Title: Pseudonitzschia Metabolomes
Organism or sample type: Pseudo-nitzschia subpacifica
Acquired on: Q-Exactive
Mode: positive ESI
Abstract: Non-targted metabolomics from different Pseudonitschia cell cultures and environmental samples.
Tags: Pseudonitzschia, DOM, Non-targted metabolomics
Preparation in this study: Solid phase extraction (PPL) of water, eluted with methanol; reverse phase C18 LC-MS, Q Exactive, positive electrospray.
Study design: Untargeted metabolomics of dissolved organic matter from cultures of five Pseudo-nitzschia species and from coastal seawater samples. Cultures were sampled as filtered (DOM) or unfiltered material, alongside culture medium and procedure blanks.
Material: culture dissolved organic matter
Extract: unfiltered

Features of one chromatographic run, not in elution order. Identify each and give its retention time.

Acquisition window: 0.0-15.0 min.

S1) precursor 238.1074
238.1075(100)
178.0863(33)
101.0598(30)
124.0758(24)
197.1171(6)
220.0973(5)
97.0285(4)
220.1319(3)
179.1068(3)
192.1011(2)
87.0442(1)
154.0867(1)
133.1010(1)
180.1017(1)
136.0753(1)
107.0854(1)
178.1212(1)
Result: Composition C12H16NO4+; not identified further. Confidence 1.00. Observed at 4.2 min.
Peak assignments: 97.0285 C5H5O2+; 101.0598 C5H9O2+; 124.0758 C7H10NO+; 178.0863 C10H12NO2+; 179.1068 C11H15O2+; 192.1011 C11H14NO2+; 220.0973 C12H14NO3+; 238.1075 precursor

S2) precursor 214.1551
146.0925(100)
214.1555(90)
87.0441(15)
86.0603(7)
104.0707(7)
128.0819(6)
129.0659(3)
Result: Likely formula C10H19N3O2 ([M+H]+, ion C10H20N3O2+). Confidence 0.98. Observed at 3.6 min.
Peak assignments: 86.0603 C4H8NO+; 87.0441 C4H7O2+; 104.0707 C4H10NO2+; 128.0819 C5H10N3O+; 146.0925 C5H12N3O2+; 214.1555 precursor
Candidates for C10H19N3O2 [M+H]+, with the chance of each: CC(C)=CCNC(N)=NCCCC(=O)O, p=0.21; N-(3-carboxypropyl)-N-(3-methyl-2-butenyl) guanidine, CC(C)=CCN(CCCC(=O)O)C(=N)N, p=0.10; CC(C)=CCOC(=O)CCCN=C(N)N (in silico), p=0.06; none of these, p=0.63

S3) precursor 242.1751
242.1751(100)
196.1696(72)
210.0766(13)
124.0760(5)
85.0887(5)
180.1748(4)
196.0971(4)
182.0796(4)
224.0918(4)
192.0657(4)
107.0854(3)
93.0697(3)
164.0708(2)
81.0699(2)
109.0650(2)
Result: Likely formula C13H23NO3 ([M+H]+, ion C13H24NO3+). Confidence 0.86. Observed at 3.7 min.
Peak assignments: 93.0697 C7H9+; 107.0854 C8H11+; 124.0760 C7H10NO+; 180.1748 C12H22N+; 196.1696 C12H22NO+; 242.1751 precursor

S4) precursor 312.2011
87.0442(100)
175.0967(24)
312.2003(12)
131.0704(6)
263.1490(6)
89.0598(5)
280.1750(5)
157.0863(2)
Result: Likely formula C13H26O7 ([M+NH4]+, ion C13H30NO7+). Class: Organooxygen compounds. Confidence 0.99. Observed at 3.9 min.
Peak assignments: 87.0442 C4H7O2+; 89.0598 C4H9O2+; 131.0704 C6H11O3+; 263.1490 C12H23O6+; 280.1750 C12H26NO6+; 312.2003 precursor
Candidates for C13H26O7 [M+NH4]+, with the chance of each: COCCOCCOCCOCCOCCOC(C)=O, p=0.18; 2-methoxy-1,4,7,10,13,16-hexaoxacyclooctadecane, COC1COCCOCCOCCOCCOCCO1, p=0.07; COCCOCCOCCOCCOCCOCC=O, p=0.03; none of these, p=0.72

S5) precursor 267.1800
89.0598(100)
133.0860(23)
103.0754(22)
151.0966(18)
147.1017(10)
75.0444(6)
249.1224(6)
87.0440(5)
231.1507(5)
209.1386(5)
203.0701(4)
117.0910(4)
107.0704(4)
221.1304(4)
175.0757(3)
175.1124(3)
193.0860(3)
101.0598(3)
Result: Likely formula C12H26O6 ([M+H]+, ion C12H27O6+). Class: Organooxygen compounds. Confidence 0.90. Observed at 3.6 min.
Peak assignments: 75.0444 C3H7O2+; 87.0440 C4H7O2+; 89.0598 C4H9O2+; 103.0754 C5H11O2+; 133.0860 C6H13O3+; 147.1017 C7H15O3+; 151.0966 C6H15O4+; 209.1386 C9H21O5+
Candidates for C12H26O6 [M+H]+, with the chance of each: CC(CO)OCC(C)OCCOCCOCCO (in silico), p=0.08; CC(CO)OC(C)COCCOCCOCCO (in silico), p=0.04; CC(O)COC(C)COCCOCCOCCO (in silico), p=0.03; none of these, p=0.85

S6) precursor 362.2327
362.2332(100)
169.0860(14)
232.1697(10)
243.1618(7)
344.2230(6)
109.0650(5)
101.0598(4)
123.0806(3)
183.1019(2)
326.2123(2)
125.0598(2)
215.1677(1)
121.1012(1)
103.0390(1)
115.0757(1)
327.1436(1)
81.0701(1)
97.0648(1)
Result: Likely formula C21H31NO4 ([M+H]+, ion C21H32NO4+). Confidence 0.71. Observed at 4.3 min.
Peak assignments: 81.0701 C6H9+; 97.0648 C6H9O+; 101.0598 C5H9O2+; 103.0390 C4H7O3+; 109.0650 C7H9O+; 115.0757 C6H11O2+; 121.1012 C9H13+; 123.0806 C8H11O+; 125.0598 C7H9O2+; 169.0860 C9H13O3+; 183.1019 C10H15O3+; 215.1677 C15H21N+•; 232.1697 C15H22NO+; 243.1618 C16H21NO+•; 326.2123 C21H28NO2+; 344.2230 C21H30NO3+; 362.2332 precursor

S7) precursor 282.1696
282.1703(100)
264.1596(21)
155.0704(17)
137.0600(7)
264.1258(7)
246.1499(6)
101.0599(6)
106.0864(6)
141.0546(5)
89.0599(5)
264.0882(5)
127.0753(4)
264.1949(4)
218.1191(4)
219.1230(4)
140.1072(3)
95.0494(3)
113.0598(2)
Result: Tentative composition C15H24NO4+. Confidence 0.78. Observed at 3.5 min.
Peak assignments: 95.0494 C6H7O+; 101.0599 C5H9O2+; 106.0864 C4H12NO2+; 113.0598 C6H9O2+; 127.0753 C7H11O2+; 137.0600 C8H9O2+; 140.1072 C8H14NO+; 141.0546 C7H9O3+; 155.0704 C8H11O3+; 246.1499 C15H20NO2+; 264.1596 C15H22NO3+; 282.1703 precursor

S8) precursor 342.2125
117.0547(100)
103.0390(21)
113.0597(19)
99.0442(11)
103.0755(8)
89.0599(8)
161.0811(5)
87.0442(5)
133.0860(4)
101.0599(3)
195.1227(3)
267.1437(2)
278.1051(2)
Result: Likely formula C14H28O8 ([M+NH4]+, ion C14H32NO8+). Class: Carboxylic acids and derivatives. Confidence 0.98. Observed at 3.8 min.
Peak assignments: 87.0442 C4H7O2+; 89.0599 C4H9O2+; 99.0442 C5H7O2+; 103.0390 C4H7O3+; 103.0755 C5H11O2+; 113.0597 C6H9O2+; 117.0547 C5H9O3+; 133.0860 C6H13O3+; 161.0811 C7H13O4+
Candidates for C14H28O8 [M+NH4]+, with the chance of each: COCCOCCOCCOCCOCCOCC(=O)OC, p=0.18; none of these, p=0.82

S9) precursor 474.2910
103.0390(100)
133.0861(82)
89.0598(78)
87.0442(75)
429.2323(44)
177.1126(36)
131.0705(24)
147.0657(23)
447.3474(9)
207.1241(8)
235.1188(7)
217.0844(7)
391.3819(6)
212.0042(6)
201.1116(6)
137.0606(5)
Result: Likely formula C20H40O11 ([M+NH4]+, ion C20H44NO11+). Confidence 0.96. Observed at 3.9 min.
Peak assignments: 87.0442 C4H7O2+; 89.0598 C4H9O2+; 103.0390 C4H7O3+; 131.0705 C6H11O3+; 133.0861 C6H13O3+; 137.0606 C8H9O2+; 147.0657 C6H11O4+; 177.1126 C8H17O4+; 201.1116 C10H17O4+; 212.0042 C4H6NO9+; 235.1188 C10H19O6+; 429.2323 C18H37O11+
Candidates for C20H40O11 [M+NH4]+, with the chance of each: CCOC(=O)COCCOCCOCCOCCOCCOCCOCCOCCO (in silico), p=0.19; none of these, p=0.81

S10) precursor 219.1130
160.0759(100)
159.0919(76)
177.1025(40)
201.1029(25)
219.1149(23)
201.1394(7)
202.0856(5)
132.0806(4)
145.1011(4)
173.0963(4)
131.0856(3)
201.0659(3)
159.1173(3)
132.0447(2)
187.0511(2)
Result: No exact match. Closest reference: C5:0 Serotonin, CCCCC(=O)NCCc1c[nH]c2ccc(O)cc12 ([M+H]+ 261.1598), shifted by -42.0470 (-C3H6). That gives C12H14N2O2 ([M+H]+). The scaffold is a hypothesis. Observed at 3.9 min.
Peak assignments: 132.0447 C8H6NO+; 132.0806 C9H10N+; 159.0919 C10H11N2+; 160.0759 C10H10NO+; 177.1025 C10H13N2O+; 201.1029 C12H13N2O+; 202.0856 C12H12NO2+; 219.1149 precursor

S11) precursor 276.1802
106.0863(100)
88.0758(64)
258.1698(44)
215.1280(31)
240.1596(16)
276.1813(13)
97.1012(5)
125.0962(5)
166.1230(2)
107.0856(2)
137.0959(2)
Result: Likely formula C13H25NO5 ([M+H]+, ion C13H26NO5+). Confidence 1.00. Observed at 4.1 min.
Peak assignments: 88.0758 C4H10NO+; 97.1012 C7H13+; 106.0863 C4H12NO2+; 125.0962 C8H13O+; 215.1280 C11H19O4+; 240.1596 C13H22NO3+; 258.1698 C13H24NO4+; 276.1813 precursor
Candidates for C13H25NO5 [M+H]+, with the chance of each: O=C(O)CCCCCCCC(=O)OCCNCCO (in silico), p=0.19; O=C(O)CCCCCCCC(=O)N(CCO)CCO (in silico), p=0.05; none of these, p=0.76

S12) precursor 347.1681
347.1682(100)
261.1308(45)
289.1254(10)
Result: Likely formula C14H28O8 ([M+Na]+, ion C14H28NaO8+). Class: Carboxylic acids and derivatives. This ion alone may not settle the call. Confidence 0.91. Observed at 3.8 min.
Peak assignments: 261.1308 C10H22NaO6+; 289.1254 C11H22NaO7+; 347.1682 precursor
